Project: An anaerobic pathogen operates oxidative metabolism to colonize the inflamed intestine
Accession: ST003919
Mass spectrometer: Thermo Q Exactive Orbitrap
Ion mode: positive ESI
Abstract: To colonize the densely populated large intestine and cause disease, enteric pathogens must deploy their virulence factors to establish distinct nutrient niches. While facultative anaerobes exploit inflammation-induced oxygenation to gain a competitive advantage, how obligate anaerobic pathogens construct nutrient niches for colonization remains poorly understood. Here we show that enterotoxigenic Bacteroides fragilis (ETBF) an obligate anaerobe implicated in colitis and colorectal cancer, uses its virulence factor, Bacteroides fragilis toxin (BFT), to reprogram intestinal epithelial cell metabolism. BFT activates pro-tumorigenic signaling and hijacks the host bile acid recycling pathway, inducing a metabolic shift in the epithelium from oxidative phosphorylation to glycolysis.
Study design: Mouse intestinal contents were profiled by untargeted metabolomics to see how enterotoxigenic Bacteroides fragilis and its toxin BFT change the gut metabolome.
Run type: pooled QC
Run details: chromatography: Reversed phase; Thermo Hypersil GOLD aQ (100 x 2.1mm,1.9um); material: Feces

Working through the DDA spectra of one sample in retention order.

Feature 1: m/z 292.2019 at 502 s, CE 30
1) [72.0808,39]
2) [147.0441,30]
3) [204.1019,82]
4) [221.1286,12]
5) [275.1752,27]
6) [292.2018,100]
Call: Ion formula C16H26N3O2+; adduct and structure open. (p = 1.00).
Fragment ions: 72.0808 = C4H10N+; 147.0441 = C9H7O2+; 204.1019 = C12H14NO2+; 221.1286 = C12H17N2O2+; 275.1752 = C16H23N2O2+; 292.2018 = C16H26N3O2+ precursor

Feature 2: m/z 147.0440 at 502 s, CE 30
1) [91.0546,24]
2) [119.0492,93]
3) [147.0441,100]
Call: Ion formula C9H7O2+; adduct and structure open. May be an in-source fragment. (p = 1.00).
Fragment ions: 91.0546 = C7H7+; 119.0492 = C8H7O+; 147.0441 = C9H7O2+ precursor

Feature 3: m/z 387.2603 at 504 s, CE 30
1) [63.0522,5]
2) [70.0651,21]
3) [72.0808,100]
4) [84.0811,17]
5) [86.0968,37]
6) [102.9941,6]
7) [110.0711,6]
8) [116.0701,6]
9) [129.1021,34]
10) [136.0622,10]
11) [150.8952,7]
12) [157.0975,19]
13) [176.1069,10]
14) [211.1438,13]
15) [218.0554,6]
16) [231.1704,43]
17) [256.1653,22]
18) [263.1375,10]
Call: Ion C18H35N4O5+, likely [M+H]+ of C18H34N4O5; structure open. Likely class: Polypeptides. (p = 0.97).
Fragment ions: 70.0651 = C4H8N+; 72.0808 = C4H10N+; 84.0811 = C5H10N+; 86.0968 = C5H12N+; 110.0711 = C5H8N3+; 116.0701 = C5H10NO2+; 129.1021 = C6H13N2O+; 157.0975 = C7H13N2O2+; 176.1069 = C11H14NO+; 211.1438 = C11H19N2O2+; 231.1704 = C11H23N2O3+; 256.1653 = C12H22N3O3+
Ranked candidates for C18H34N4O5 [M+H]+: CCC(C)C(NC(=O)C(NC(=O)C(NC(=O)CN)C(C)C)C(C)C)C(=O)O (in silico) 0.08; CC(C)CC(NC(=O)C(NC(=O)C(NC(=O)CN)C(C)C)C(C)C)C(=O)O (in silico) 0.03; something else 0.89

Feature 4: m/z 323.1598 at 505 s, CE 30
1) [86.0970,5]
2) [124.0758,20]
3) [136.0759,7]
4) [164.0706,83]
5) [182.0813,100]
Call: Best ion formula, uncertain: C16H23N2O5+. (p = 0.51).
Fragment ions: 86.0970 = C5H12N+; 124.0758 = C7H10NO+; 136.0759 = C8H10NO+; 164.0706 = C9H10NO2+; 182.0813 = C9H12NO3+

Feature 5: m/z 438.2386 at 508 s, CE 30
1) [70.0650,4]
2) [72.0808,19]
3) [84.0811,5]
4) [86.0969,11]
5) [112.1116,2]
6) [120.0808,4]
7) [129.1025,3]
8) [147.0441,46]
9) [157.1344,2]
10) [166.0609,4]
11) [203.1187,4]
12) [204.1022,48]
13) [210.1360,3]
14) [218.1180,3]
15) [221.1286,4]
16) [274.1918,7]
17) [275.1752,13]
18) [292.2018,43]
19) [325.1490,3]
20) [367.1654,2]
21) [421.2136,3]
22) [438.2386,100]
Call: C25H31N3O4, [M+H]+: Dicoumaroyl Spermidine or an isomer (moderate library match). O=C(C=Cc1ccc(O)cc1)NCCCCNCCCNC(=O)C=Cc1ccc(O)cc1. Compound class: Benzenoids > Benzene and substituted derivatives.
Fragment ions: 72.0808 = C4H10N+; 147.0441 = C9H7O2+; 203.1187 = C12H15N2O+; 204.1022 = C12H14NO2+; 221.1286 = C12H17N2O2+; 274.1918 = C16H24N3O+; 275.1752 = C16H23N2O2+; 292.2018 = C16H26N3O2+; 438.2386 = C25H32N3O4+ precursor

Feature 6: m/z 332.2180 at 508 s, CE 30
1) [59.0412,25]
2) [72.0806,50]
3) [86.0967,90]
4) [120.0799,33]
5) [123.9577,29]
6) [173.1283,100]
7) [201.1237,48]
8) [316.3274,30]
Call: Ion formula C15H30N3O5+; adduct and structure open. (p = 0.95).
Fragment ions: 72.0806 = C4H10N+; 86.0967 = C5H12N+; 120.0799 = C8H10N+; 173.1283 = C8H17N2O2+; 201.1237 = C9H17N2O3+
Ranked candidates for C15H29N3O5 [M+H]+: Ser-Ile-Ile, CCC(C)C(NC(=O)C(NC(=O)C(N)CO)C(C)CC)C(=O)O 0.20; Ser-Leu-Leu, CC(C)CC(NC(=O)C(CC(C)C)NC(=O)C(N)CO)C(=O)O 0.13; Ser-Ile-Leu, CCC(C)C(NC(=O)C(N)CO)C(=O)NC(CC(C)C)C(=O)O 0.10; Thr-Val-Leu, CC(C)CC(NC(=O)C(NC(=O)C(N)C(C)O)C(C)C)C(=O)O 0.09; Leu-Val-Thr, CC(C)CC(N)C(=O)NC(C(=O)NC(C(=O)O)C(C)O)C(C)C 0.07; something else 0.41

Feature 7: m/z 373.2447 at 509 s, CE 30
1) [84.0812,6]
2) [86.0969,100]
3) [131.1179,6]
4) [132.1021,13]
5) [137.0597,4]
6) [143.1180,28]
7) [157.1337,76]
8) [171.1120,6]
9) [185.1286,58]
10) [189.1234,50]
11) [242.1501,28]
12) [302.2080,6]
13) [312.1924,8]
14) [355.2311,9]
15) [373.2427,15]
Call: Ion C17H33N4O5+, likely [M+H]+ of C17H32N4O5; structure open. Likely class: Polypeptides. (p = 0.98).
Fragment ions: 84.0812 = C5H10N+; 86.0969 = C5H12N+; 131.1179 = C6H15N2O+; 132.1021 = C6H14NO2+; 137.0597 = C8H9O2+; 143.1180 = C7H15N2O+; 157.1337 = C8H17N2O+; 171.1120 = C8H15N2O2+; 185.1286 = C9H17N2O2+; 189.1234 = C8H17N2O3+; 242.1501 = C11H20N3O3+; 302.2080 = C14H28N3O4+; 312.1924 = C15H26N3O4+; 373.2427 = C17H33N4O5+ precursor

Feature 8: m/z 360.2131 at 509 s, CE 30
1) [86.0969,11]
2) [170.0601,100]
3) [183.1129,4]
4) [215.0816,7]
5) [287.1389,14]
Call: Ion C16H30N3O6+, likely [M+H]+ of C16H29N3O6; structure open. (p = 0.93).
Fragment ions: 86.0969 = C5H12N+; 170.0601 = C11H8NO+; 183.1129 = C9H15N2O2+

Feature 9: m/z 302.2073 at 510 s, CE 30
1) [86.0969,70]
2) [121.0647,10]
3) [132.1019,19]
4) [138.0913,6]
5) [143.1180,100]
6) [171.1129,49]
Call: Ion C14H28N3O4+, likely [M+H]+ of C14H27N3O4; structure open. (p = 0.97).
Fragment ions: 86.0969 = C5H12N+; 121.0647 = C8H9O+; 132.1019 = C6H14NO2+; 138.0913 = C8H12NO+; 143.1180 = C7H15N2O+; 171.1129 = C8H15N2O2+
Ranked candidates for C14H27N3O4 [M+H]+: Gly-Ile-Ile, CCC(C)C(NC(=O)C(NC(=O)CN)C(C)CC)C(=O)O 0.17; Gly-Leu-Ile, CCC(C)C(NC(=O)C(CC(C)C)NC(=O)CN)C(=O)O 0.05; Gly-Ile-Leu, CCC(C)C(NC(=O)CN)C(=O)NC(CC(C)C)C(=O)O 0.04; something else 0.74

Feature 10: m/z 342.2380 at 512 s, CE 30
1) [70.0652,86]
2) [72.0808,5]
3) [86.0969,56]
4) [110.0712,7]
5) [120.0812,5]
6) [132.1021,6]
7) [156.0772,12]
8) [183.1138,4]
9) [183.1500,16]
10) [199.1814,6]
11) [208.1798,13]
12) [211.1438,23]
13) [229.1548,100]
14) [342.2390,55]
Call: [M+H]+ of diprotin A (C17H31N3O4); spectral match. CC(CC)C(NC(=O)C1CCCN1C(=O)C(N)C(C)CC)C(=O)O Isomers are not excluded. Class: Carboxylic acids and derivatives.
Fragment ions: 70.0652 = C4H8N+; 72.0808 = C4H10N+; 86.0969 = C5H12N+; 132.1021 = C6H14NO2+; 183.1500 = C10H19N2O+; 211.1438 = C11H19N2O2+; 229.1548 = C11H21N2O3+; 342.2390 = C17H32N3O4+ precursor

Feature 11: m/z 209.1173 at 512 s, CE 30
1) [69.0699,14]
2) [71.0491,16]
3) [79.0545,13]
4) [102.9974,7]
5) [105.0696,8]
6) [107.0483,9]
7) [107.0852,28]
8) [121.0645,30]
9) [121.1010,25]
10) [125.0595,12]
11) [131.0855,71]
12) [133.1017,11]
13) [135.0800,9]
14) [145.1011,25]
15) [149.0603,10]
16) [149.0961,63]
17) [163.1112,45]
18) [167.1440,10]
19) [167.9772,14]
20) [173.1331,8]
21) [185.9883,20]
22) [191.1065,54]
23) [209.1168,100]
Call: Ion formula C12H17O3+; adduct and structure open. (p = 1.00).
Fragment ions: 69.0699 = C5H9+; 71.0491 = C4H7O+; 79.0545 = C6H7+; 105.0696 = C8H9+; 107.0483 = C7H7O+; 107.0852 = C8H11+; 121.0645 = C8H9O+; 121.1010 = C9H13+; 125.0595 = C7H9O2+; 131.0855 = C10H11+; 133.1017 = C10H13+; 135.0800 = C9H11O+; 145.1011 = C11H13+; 149.0603 = C9H9O2+; 149.0961 = C10H13O+; 163.1112 = C11H15O+; 191.1065 = C12H15O2+; 209.1168 = C12H17O3+ precursor

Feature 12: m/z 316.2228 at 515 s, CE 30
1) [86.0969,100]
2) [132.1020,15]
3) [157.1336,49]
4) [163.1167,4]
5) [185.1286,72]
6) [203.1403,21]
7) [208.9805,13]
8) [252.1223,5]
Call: Ion C15H30N3O4+, likely [M+H]+ of C15H29N3O4; structure open. (p = 1.00).
Fragment ions: 86.0969 = C5H12N+; 132.1020 = C6H14NO2+; 157.1336 = C8H17N2O+; 185.1286 = C9H17N2O2+
Ranked candidates for C15H29N3O4 [M+H]+: Leu-Ala-Leu, CC(C)CC(N)C(=O)NC(C)C(=O)NC(CC(C)C)C(=O)O 0.13; something else 0.87

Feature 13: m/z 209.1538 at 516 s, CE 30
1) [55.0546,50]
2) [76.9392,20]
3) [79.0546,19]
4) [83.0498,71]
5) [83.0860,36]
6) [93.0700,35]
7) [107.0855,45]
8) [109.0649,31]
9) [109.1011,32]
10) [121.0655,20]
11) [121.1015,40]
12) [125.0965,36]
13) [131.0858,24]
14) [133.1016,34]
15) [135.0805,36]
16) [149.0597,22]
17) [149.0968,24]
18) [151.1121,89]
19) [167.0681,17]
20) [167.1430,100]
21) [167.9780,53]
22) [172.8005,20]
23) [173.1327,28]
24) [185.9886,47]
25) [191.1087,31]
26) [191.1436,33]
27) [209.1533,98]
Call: Ion formula C13H21O2+; adduct and structure open. (p = 1.00).
Fragment ions: 55.0546 = C4H7+; 79.0546 = C6H7+; 83.0498 = C5H7O+; 83.0860 = C6H11+; 93.0700 = C7H9+; 107.0855 = C8H11+; 109.0649 = C7H9O+; 109.1011 = C8H13+; 121.0655 = C8H9O+; 121.1015 = C9H13+; 125.0965 = C8H13O+; 131.0858 = C10H11+; 133.1016 = C10H13+; 135.0805 = C9H11O+; 149.0968 = C10H13O+; 151.1121 = C10H15O+; 167.1430 = C11H19O+; 173.1327 = C13H17+; 191.1436 = C13H19O+; 209.1533 = C13H21O2+ precursor

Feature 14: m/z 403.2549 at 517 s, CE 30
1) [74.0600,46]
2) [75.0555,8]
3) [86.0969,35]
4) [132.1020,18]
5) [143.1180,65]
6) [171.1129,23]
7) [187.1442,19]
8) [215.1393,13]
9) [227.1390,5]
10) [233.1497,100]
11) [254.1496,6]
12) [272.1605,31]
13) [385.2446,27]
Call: Ion C18H35N4O6+, likely [M+H]+ of C18H34N4O6; structure open. (p = 0.99).
Fragment ions: 74.0600 = C3H8NO+; 75.0555 = C2H7N2O+; 86.0969 = C5H12N+; 132.1020 = C6H14NO2+; 143.1180 = C7H15N2O+; 171.1129 = C8H15N2O2+; 187.1442 = C9H19N2O2+; 215.1393 = C10H19N2O3+; 227.1390 = C11H19N2O3+; 233.1497 = C10H21N2O4+; 254.1496 = C12H20N3O3+; 272.1605 = C12H22N3O4+; 385.2446 = C18H33N4O5+

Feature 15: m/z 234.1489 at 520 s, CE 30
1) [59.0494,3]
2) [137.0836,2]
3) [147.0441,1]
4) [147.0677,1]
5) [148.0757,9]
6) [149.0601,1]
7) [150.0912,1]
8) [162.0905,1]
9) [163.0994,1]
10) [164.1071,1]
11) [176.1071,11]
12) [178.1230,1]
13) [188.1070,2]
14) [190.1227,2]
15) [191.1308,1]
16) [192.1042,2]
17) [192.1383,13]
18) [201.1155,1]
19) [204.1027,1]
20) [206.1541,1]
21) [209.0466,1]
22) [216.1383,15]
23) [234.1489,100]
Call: Ion formula C14H20NO2+; adduct and structure open. (p = 0.97).
Fragment ions: 59.0494 = C3H7O+; 137.0836 = C8H11NO+•; 147.0441 = C9H7O2+; 148.0757 = C9H10NO+; 149.0601 = C9H9O2+; 150.0912 = C9H12NO+; 162.0905 = C10H12NO+; 164.1071 = C10H14NO+; 176.1071 = C11H14NO+; 178.1230 = C11H16NO+; 188.1070 = C12H14NO+; 190.1227 = C12H16NO+; 192.1383 = C12H18NO+; 204.1027 = C12H14NO2+; 206.1541 = C13H20NO+; 216.1383 = C14H18NO+; 234.1489 = C14H20NO2+ precursor

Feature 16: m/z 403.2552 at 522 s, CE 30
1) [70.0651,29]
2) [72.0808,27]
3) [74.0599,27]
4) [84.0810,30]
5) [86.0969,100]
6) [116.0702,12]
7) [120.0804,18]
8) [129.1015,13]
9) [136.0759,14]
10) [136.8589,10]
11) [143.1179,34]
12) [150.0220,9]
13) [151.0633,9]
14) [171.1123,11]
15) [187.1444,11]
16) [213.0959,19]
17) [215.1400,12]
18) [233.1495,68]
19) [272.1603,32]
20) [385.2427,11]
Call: Ion C18H35N4O6+, likely [M+H]+ of C18H34N4O6; structure open. (p = 0.96).
Fragment ions: 70.0651 = C4H8N+; 72.0808 = C4H10N+; 74.0599 = C3H8NO+; 84.0810 = C5H10N+; 86.0969 = C5H12N+; 116.0702 = C5H10NO2+; 120.0804 = C8H10N+; 129.1015 = C6H13N2O+; 136.0759 = C8H10NO+; 143.1179 = C7H15N2O+; 171.1123 = C8H15N2O2+; 187.1444 = C9H19N2O2+; 215.1400 = C10H19N2O3+; 233.1495 = C10H21N2O4+; 272.1603 = C12H22N3O4+

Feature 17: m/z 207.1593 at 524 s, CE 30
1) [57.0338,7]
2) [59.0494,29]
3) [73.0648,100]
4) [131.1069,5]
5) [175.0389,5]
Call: Ion C10H23O4+, likely [M+H]+ of C10H22O4; structure open. Likely class: Organooxygen compounds. (p = 0.95).
Fragment ions: 57.0338 = C3H5O+; 59.0494 = C3H7O+; 73.0648 = C4H9O+; 131.1069 = C7H15O2+
Ranked candidates for C10H22O4 [M+H]+: COCC(C)OCC(C)OCC(C)O 0.37; 2-[2-(2-methoxypropoxy)propoxy]propan-1-ol, COC(C)COC(C)COC(C)CO 0.07; 1-[2-(2-methoxypropoxy)propoxy]propan-2-ol, COC(C)COC(C)COCC(C)O 0.05; something else 0.51

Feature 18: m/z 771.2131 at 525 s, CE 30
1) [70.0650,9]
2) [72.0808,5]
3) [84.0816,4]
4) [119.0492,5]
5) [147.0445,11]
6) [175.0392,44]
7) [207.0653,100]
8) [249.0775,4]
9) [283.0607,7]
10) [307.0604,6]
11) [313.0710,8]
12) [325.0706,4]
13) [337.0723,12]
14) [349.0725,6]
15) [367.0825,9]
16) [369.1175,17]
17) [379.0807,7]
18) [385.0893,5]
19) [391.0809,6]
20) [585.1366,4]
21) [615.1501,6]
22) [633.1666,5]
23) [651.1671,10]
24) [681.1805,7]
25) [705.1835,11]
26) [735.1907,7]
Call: Ion formula C37H39O18+; adduct and structure open. Likely class: Flavonoids. (p = 0.99).
Fragment ions: 119.0492 = C8H7O+; 147.0445 = C9H7O2+; 175.0392 = C10H7O3+; 207.0653 = C11H11O4+; 283.0607 = C16H11O5+; 307.0604 = C18H11O5+; 313.0710 = C17H13O6+; 325.0706 = C18H13O6+; 367.0825 = C20H15O7+; 369.1175 = C17H21O9+; 379.0807 = C21H15O7+; 391.0809 = C22H15O7+; 633.1666 = C26H33O18+; 681.1805 = C34H33O15+; 705.1835 = C36H33O15+; 735.1907 = C37H35O16+
